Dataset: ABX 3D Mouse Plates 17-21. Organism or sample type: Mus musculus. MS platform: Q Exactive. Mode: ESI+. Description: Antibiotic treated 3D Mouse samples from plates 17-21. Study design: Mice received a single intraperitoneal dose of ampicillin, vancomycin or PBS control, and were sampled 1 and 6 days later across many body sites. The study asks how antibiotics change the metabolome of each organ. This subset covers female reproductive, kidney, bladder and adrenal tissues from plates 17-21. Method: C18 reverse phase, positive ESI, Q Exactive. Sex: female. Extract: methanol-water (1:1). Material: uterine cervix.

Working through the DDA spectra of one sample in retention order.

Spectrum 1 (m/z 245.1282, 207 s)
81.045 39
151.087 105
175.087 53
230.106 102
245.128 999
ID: C14H17N2O2+; most likely C14H16N2O2 as [M+H]+. No structure assigned.
Assigned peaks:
245.128 = C14H17N2O2+ precursor
230.106 = C13H14N2O2+•
175.087 = C10H11N2O+ (loss of C4H6O)
151.087 = C8H11N2O+ (loss of C6H6O)
81.045 = C4H5N2+
Candidates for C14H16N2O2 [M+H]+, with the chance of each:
0.33 Aureusimine A, CC(C)c1ncc(Cc2ccc(O)cc2)[nH]c1=O
0.06 CC(C)c1ncc(Cc2cccc(O)c2)[nH]c1=O (in silico)
0.61 other

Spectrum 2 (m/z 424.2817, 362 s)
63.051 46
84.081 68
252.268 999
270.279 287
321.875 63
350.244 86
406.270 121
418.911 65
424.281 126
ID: C20H43NO6P+; most likely C20H42NO6P as [M+H]+. No structure assigned. Likely class: Glycerophospholipids.
Assigned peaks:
424.281 = C20H43NO6P+ precursor
406.270 = C20H41NO5P+ (loss of H2O)
350.244 = C17H37NO4P+ (loss of C3H6O2)
270.279 = C17H36NO+
252.268 = C17H34N+
84.081 = C5H10N+

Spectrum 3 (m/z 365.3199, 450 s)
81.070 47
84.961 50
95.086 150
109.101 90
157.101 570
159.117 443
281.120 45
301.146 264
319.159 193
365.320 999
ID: The ion is C27H41+. Another ion of the same compound would help confirm this.
Assigned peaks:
365.320 = C27H41+ precursor
159.117 = C12H15+
157.101 = C12H13+
109.101 = C8H13+
95.086 = C7H11+
81.070 = C6H9+

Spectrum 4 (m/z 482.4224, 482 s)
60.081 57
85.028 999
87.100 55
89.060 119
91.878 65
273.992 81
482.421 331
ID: The ion is C29H56NO4+.
Assigned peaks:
482.421 = C29H56NO4+ precursor
85.028 = C4H5O2+
60.081 = C3H10N+

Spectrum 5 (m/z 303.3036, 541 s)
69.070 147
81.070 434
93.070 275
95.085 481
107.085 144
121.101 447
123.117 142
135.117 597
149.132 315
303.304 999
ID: The ion is C22H39+. May be an in-source fragment.
Assigned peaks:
303.304 = C22H39+ precursor
149.132 = C11H17+
135.117 = C10H15+
123.117 = C9H15+
121.101 = C9H13+
107.085 = C8H11+
95.085 = C7H11+
93.070 = C7H9+
81.070 = C6H9+
69.070 = C5H9+
